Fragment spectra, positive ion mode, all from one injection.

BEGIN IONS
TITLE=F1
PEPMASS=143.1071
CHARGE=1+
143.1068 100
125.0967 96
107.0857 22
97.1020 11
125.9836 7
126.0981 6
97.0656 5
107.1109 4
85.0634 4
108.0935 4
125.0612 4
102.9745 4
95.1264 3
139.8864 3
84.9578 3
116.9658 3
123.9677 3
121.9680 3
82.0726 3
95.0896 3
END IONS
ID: Ion C8H15O2+, likely [M+H]+ of C8H14O2; structure open. Elutes at 1.4 min.
Candidates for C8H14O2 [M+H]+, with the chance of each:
CCCC1CCCC(=O)O1 (0.14)
2-hydroxy-2,5,5-trimethylcyclopentan-1-one, CC1(C)CCC(C)(O)C1=O (0.04)
gamma-Octanolactone, CCCCC1CCC(=O)O1 (0.03)
3,6-Octanedione, CCC(=O)CCC(=O)CC (0.03)
not listed (0.76)
Annotated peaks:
97.0656 C6H9O+
97.1020 C7H13+
107.0857 C8H11+
125.0967 C8H13O+
143.1068 precursor

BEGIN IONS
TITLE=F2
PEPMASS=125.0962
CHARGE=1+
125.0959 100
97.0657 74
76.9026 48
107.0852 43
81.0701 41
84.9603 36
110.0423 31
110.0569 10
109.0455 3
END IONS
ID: Ion formula C8H13O+; adduct and structure open. Elutes at 1.6 min.
Candidates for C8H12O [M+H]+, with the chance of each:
1-ethenylcyclohex-3-en-1-ol, C=CC1(O)CC=CCC1 (0.08)
4-ethenyl-5,5-dimethyl-2H-furan, C=CC1=CCOC1(C)C (0.05)
4,5-dimethylcyclohex-2-en-1-one, CC1C=CC(=O)CC1C (0.05)
2-ethylcyclohex-2-en-1-one, CCC1=CCCCC1=O (0.04)
2-ethenyl-6-methyl-3,4-dihydro-2H-pyran, C=CC1CCC=C(C)O1 (0.03)
not listed (0.75)
Annotated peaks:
81.0701 C6H9+
97.0657 C6H9O+
107.0852 C8H11+
125.0959 precursor

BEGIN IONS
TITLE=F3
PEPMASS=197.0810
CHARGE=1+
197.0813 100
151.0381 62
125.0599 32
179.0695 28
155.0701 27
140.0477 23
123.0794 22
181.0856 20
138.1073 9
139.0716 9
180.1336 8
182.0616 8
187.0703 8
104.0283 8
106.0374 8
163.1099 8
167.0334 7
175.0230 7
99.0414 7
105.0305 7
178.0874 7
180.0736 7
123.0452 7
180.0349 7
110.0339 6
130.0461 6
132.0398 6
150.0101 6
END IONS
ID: Ion formula C10H13O4+; adduct and structure open. Elutes at 2.3 min.
Annotated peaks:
123.0452 C7H7O2+
123.0794 C8H11O+
125.0599 C7H9O2+
151.0381 C8H7O3+
155.0701 C8H11O3+
167.0334 C8H7O4+
179.0695 C10H11O3+
197.0813 precursor

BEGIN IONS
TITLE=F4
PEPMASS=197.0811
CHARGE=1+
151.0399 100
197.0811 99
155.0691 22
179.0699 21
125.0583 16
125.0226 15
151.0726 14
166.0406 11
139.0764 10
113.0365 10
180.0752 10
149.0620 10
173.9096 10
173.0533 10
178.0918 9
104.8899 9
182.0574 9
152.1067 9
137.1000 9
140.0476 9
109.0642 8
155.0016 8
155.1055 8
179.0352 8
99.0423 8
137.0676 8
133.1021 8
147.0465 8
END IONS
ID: Ion formula C10H13O4+; adduct and structure open. Elutes at 2.4 min.
Annotated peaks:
109.0642 C7H9O+
125.0226 C6H5O3+
125.0583 C7H9O2+
139.0764 C8H11O2+
151.0399 C8H7O3+
155.0691 C8H11O3+
179.0699 C10H11O3+
197.0811 precursor

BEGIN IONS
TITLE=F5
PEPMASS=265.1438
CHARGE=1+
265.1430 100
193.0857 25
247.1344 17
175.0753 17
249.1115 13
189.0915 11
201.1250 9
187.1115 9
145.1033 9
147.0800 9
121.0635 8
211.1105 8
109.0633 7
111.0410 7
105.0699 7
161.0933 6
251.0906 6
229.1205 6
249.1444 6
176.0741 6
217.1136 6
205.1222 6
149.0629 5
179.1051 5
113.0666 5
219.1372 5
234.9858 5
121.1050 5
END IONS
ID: Ion formula C15H21O4+; adduct and structure open. Elutes at 2.6 min.
Annotated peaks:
105.0699 C8H9+
121.0635 C8H9O+
147.0800 C10H11O+
175.0753 C11H11O2+
179.1051 C11H15O2+
187.1115 C13H15O+
189.0915 C12H13O2+
193.0857 C11H13O3+
205.1222 C13H17O2+
211.1105 C15H15O+
219.1372 C14H19O2+
229.1205 C15H17O2+
247.1344 C15H19O3+
249.1115 C14H17O4+
265.1430 precursor

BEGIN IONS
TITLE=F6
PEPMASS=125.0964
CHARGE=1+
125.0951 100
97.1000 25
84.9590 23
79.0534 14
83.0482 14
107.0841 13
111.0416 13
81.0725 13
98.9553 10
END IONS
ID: Ion formula C8H13O+; adduct and structure open. Elutes at 2.8 min.
Candidates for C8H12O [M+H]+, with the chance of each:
2,5,5-trimethylcyclopent-2-en-1-one, CC1=CCC(C)(C)C1=O (0.04)
2,3-Dimethyl-2-cyclohexen-1-one, CC1=C(C)C(=O)CCC1 (0.04)
3,5-dimethylhexa-2,4-dienal, CC(C)=CC(C)=CC=O (0.03)
CC1=C(C=O)C(C)CC1 (in silico) (0.03)
not listed (0.86)
Annotated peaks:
79.0534 C6H7+
83.0482 C5H7O+
97.1000 C7H13+
107.0841 C8H11+
125.0951 precursor

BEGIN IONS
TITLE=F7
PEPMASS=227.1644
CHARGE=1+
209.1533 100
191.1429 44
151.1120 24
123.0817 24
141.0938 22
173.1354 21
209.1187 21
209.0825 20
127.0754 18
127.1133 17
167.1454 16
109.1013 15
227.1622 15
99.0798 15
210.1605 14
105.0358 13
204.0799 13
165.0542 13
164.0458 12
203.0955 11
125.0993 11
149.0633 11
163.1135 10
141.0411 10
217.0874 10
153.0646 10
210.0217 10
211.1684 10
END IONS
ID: Ion formula C13H23O3+; adduct and structure open. Elutes at 2.8 min.
Annotated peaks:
99.0798 C6H11O+
109.1013 C8H13+
123.0817 C8H11O+
127.0754 C7H11O2+
127.1133 C8H15O+
151.1120 C10H15O+
163.1135 C11H15O+
191.1429 C13H19O+
209.1533 C13H21O2+
227.1622 precursor

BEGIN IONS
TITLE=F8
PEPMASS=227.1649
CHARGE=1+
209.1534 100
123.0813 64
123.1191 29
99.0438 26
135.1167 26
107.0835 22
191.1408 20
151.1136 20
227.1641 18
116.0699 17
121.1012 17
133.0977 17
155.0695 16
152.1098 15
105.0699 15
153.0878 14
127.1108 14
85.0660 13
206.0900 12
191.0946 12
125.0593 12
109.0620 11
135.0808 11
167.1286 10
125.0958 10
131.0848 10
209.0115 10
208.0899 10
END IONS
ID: Ion formula C13H23O3+; adduct and structure open. Elutes at 2.9 min.
Annotated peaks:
85.0660 C5H9O+
99.0438 C5H7O2+
105.0699 C8H9+
121.1012 C9H13+
123.0813 C8H11O+
125.0593 C7H9O2+
125.0958 C8H13O+
127.1108 C8H15O+
131.0848 C10H11+
135.1167 C10H15+
155.0695 C8H11O3+
209.1534 C13H21O2+
227.1641 precursor

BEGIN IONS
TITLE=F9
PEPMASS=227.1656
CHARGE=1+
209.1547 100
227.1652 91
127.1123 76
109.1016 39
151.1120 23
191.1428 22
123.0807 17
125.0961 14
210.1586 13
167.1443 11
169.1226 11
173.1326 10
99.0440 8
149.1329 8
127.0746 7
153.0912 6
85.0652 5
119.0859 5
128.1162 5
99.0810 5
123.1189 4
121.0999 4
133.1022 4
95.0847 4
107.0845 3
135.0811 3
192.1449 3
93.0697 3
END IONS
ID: Ion formula C13H23O3+; adduct and structure open. Elutes at 3.0 min.
Annotated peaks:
85.0652 C5H9O+
99.0440 C5H7O2+
99.0810 C6H11O+
109.1016 C8H13+
119.0859 C9H11+
121.0999 C9H13+
123.0807 C8H11O+
125.0961 C8H13O+
127.0746 C7H11O2+
127.1123 C8H15O+
133.1022 C10H13+
149.1329 C11H17+
151.1120 C10H15O+
153.0912 C9H13O2+
167.1443 C11H19O+
169.1226 C10H17O2+
173.1326 C13H17+
191.1428 C13H19O+
209.1547 C13H21O2+
227.1652 precursor

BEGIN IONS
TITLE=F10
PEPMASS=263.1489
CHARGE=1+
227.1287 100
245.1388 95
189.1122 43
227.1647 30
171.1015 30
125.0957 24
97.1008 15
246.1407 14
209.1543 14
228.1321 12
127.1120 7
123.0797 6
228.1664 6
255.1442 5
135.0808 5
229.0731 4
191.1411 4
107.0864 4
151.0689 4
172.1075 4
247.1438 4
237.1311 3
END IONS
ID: Ion C12H23O6+, likely [M+H]+ of C12H22O6; structure open. Elutes at 3.0 min.
Annotated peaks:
97.1008 C7H13+
123.0797 C8H11O+
125.0957 C8H13O+
127.1120 C8H15O+
135.0808 C9H11O+
171.1015 C9H15O3+
189.1122 C9H17O4+
227.1287 C12H19O4+
245.1388 C12H21O5+

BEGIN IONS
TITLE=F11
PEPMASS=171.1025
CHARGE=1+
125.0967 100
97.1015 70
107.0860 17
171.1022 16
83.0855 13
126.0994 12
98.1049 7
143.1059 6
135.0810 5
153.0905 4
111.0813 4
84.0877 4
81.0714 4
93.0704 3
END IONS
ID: Ion formula C9H15O3+; adduct and structure open. Elutes at 3.2 min.
Annotated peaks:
83.0855 C6H11+
97.1015 C7H13+
107.0860 C8H11+
111.0813 C7H11O+
125.0967 C8H13O+
135.0810 C9H11O+
143.1059 C8H15O2+
153.0905 C9H13O2+
171.1022 precursor

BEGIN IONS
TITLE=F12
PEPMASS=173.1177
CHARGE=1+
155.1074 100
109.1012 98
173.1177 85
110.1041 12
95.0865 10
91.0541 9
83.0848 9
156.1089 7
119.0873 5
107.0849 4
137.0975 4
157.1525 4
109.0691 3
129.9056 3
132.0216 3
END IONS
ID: Ion C9H17O3+, likely [M+H]+ of C9H16O3; structure open. Elutes at 3.4 min.
Annotated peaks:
83.0848 C6H11+
91.0541 C7H7+
95.0865 C7H11+
107.0849 C8H11+
109.1012 C8H13+
155.1074 C9H15O2+
173.1177 precursor

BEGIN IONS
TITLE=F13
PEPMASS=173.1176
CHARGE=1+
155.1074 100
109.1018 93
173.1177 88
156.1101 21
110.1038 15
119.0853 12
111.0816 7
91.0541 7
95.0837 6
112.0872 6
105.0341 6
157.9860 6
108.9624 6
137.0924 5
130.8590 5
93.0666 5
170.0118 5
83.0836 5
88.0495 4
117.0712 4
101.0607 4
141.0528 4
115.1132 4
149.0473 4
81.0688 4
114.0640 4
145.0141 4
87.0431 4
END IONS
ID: Ion C9H17O3+, likely [M+H]+ of C9H16O3; structure open. Elutes at 3.4 min.
Annotated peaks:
81.0688 C6H9+
91.0541 C7H7+
101.0607 C5H9O2+
109.1018 C8H13+
111.0816 C7H11O+
115.1132 C7H15O+
119.0853 C9H11+
155.1074 C9H15O2+
173.1177 precursor

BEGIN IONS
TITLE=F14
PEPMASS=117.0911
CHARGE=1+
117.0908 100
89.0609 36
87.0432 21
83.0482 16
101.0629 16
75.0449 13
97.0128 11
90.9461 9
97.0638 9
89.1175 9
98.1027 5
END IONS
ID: Ion C6H13O2+, likely [M+H]+ of C6H12O2; structure open. Elutes at 3.6 min.
Candidates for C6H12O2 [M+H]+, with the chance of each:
Butyl acetate, CCCCOC(C)=O (0.30)
Methyl pentanoate, CCCCC(=O)OC (0.14)
hexanoate, CCCCCC(=O)O (0.10)
not listed (0.46)
Annotated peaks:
75.0449 C3H7O2+
83.0482 C5H7O+
87.0432 C4H7O2+
89.0609 C4H9O2+
117.0908 precursor

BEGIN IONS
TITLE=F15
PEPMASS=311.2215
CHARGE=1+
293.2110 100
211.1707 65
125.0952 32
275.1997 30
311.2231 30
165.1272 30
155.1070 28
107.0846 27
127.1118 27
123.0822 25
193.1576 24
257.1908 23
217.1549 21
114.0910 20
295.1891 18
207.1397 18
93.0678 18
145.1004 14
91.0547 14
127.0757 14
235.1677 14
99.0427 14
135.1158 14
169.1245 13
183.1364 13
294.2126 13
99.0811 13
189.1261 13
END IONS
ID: Tentative composition C18H31O4+. Elutes at 3.9 min.
Annotated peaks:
91.0547 C7H7+
99.0427 C5H7O2+
99.0811 C6H11O+
107.0846 C8H11+
125.0952 C8H13O+
127.0757 C7H11O2+
127.1118 C8H15O+
135.1158 C10H15+
145.1004 C11H13+
155.1070 C9H15O2+
165.1272 C11H17O+
183.1364 C11H19O2+
193.1576 C13H21O+
207.1397 C13H19O2+
211.1707 C13H23O2+
235.1677 C15H23O2+
257.1908 C18H25O+
275.1997 C18H27O2+
293.2110 C18H29O3+
295.1891 C17H27O4+
311.2231 precursor

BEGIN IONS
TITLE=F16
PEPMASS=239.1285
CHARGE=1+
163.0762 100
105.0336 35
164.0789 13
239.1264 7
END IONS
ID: Ion C13H19O4+, likely [M+H]+ of C13H18O4; structure open. Elutes at 4.1 min.
Candidates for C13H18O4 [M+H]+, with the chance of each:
1-(2-hydroxypropoxy)propan-2-yl benzoate, CC(O)COCC(C)OC(=O)c1ccccc1 (0.30)
3-(3-hydroxypropoxy)propyl benzoate, O=C(OCCCOCCCO)c1ccccc1 (0.12)
2-(2-hydroxypropoxy)propyl benzoate, CC(O)COC(C)COC(=O)c1ccccc1 (0.06)
1-(1-hydroxypropan-2-yloxy)propan-2-yl benzoate, CC(CO)OCC(C)OC(=O)c1ccccc1 (0.06)
2-(1-hydroxypropan-2-yloxy)propyl benzoate, CC(CO)OC(C)COC(=O)c1ccccc1 (0.03)
not listed (0.43)
Annotated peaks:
105.0336 C7H5O+
163.0762 C10H11O2+
239.1264 precursor

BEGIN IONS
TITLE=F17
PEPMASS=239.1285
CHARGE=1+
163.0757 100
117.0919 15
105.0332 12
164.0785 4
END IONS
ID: Ion C13H19O4+, likely [M+H]+ of C13H18O4; structure open. Elutes at 4.7 min.
Candidates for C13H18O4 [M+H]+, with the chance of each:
1-(2-hydroxypropoxy)propan-2-yl benzoate, CC(O)COCC(C)OC(=O)c1ccccc1 (0.30)
3-(3-hydroxypropoxy)propyl benzoate, O=C(OCCCOCCCO)c1ccccc1 (0.12)
2-(2-hydroxypropoxy)propyl benzoate, CC(O)COC(C)COC(=O)c1ccccc1 (0.06)
1-(1-hydroxypropan-2-yloxy)propan-2-yl benzoate, CC(CO)OCC(C)OC(=O)c1ccccc1 (0.06)
2-(1-hydroxypropan-2-yloxy)propyl benzoate, CC(CO)OC(C)COC(=O)c1ccccc1 (0.03)
not listed (0.43)
Annotated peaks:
105.0332 C7H5O+
117.0919 C6H13O2+
163.0757 C10H11O2+

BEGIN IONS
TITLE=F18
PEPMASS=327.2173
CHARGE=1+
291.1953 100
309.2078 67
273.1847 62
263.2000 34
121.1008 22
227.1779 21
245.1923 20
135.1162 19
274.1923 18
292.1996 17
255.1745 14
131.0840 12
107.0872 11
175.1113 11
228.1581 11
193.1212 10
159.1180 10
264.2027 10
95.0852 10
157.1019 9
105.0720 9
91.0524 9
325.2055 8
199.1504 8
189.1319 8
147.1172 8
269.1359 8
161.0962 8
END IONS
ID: Ion C18H31O5+, likely [M+H]+ of C18H30O5; structure open. Elutes at 4.9 min.
Annotated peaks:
95.0852 C7H11+
121.1008 C9H13+
135.1162 C10H15+
147.1172 C11H15+
157.1019 C12H13+
159.1180 C12H15+
161.0962 C11H13O+
175.1113 C12H15O+
193.1212 C12H17O2+
227.1779 C17H23+
245.1923 C17H25O+
255.1745 C18H23O+
263.2000 C17H27O2+
273.1847 C18H25O2+
291.1953 C18H27O3+
309.2078 C18H29O4+

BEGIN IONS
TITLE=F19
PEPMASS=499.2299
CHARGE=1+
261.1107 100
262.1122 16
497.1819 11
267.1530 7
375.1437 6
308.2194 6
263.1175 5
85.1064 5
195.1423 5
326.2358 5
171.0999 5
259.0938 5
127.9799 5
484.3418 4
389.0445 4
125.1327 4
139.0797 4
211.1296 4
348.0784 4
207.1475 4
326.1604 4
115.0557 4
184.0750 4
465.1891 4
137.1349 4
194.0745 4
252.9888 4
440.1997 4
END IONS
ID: Ion C26H36NaO8+, likely [2M+Na]+ of C13H18O4; structure open. Another ion of the same compound would help confirm this. Elutes at 5.4 min.
Annotated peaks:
115.0557 C9H7+
125.1327 C9H17+
171.0999 C7H16NaO3+
211.1296 C10H20NaO3+
259.0938 C13H16NaO4+

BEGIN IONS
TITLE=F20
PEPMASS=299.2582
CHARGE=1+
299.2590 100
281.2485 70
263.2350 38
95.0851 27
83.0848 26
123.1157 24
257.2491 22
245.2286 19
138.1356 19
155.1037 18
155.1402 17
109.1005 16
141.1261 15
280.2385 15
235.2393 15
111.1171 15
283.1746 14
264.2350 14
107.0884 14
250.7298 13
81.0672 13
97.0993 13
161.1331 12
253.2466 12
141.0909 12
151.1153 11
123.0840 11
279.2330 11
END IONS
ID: Ion formula C18H35O3+; adduct and structure open. Elutes at 5.7 min.
Annotated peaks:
83.0848 C6H11+
95.0851 C7H11+
109.1005 C8H13+
111.1171 C8H15+
123.1157 C9H15+
141.0909 C8H13O2+
141.1261 C9H17O+
161.1331 C12H17+
245.2286 C18H29+
257.2491 C16H33O2+
263.2350 C18H31O+
281.2485 C18H33O2+
299.2590 precursor

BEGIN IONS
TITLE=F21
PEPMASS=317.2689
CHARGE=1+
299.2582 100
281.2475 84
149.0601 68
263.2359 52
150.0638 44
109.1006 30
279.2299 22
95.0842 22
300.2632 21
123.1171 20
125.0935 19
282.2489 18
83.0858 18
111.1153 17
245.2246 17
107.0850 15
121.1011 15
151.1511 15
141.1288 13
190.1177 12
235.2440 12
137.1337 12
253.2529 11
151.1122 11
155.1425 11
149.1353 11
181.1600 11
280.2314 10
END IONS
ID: Ion C18H37O4+, likely [M+H]+ of C18H36O4; structure open. Elutes at 5.7 min.
Annotated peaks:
83.0858 C6H11+
95.0842 C7H11+
107.0850 C8H11+
109.1006 C8H13+
121.1011 C9H13+
123.1171 C9H15+
137.1337 C10H17+
141.1288 C9H17O+
151.1122 C10H15O+
155.1425 C10H19O+
235.2440 C17H31+
245.2246 C18H29+
253.2529 C17H33O+
263.2359 C18H31O+
281.2475 C18H33O2+
299.2582 C18H35O3+

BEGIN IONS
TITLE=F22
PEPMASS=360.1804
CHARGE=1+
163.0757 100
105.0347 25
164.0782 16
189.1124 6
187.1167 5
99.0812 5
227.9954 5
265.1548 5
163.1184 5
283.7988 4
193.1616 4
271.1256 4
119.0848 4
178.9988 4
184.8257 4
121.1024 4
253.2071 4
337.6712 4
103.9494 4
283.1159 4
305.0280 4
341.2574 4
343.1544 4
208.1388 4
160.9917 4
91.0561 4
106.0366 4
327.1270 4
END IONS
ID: Ion formula C20H26NO5+; adduct and structure open. Elutes at 6.1 min.
Annotated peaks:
99.0812 C6H11O+
105.0347 C7H5O+
119.0848 C9H11+
121.1024 C9H13+
163.0757 C10H11O2+
189.1124 C9H17O4+

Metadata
Organism or sample type: Homo sapiens
MS platform: maXis (Bruker Daltonics maXis series)
Preparation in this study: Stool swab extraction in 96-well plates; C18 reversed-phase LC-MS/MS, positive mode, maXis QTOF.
Sample: material: human stool
Title: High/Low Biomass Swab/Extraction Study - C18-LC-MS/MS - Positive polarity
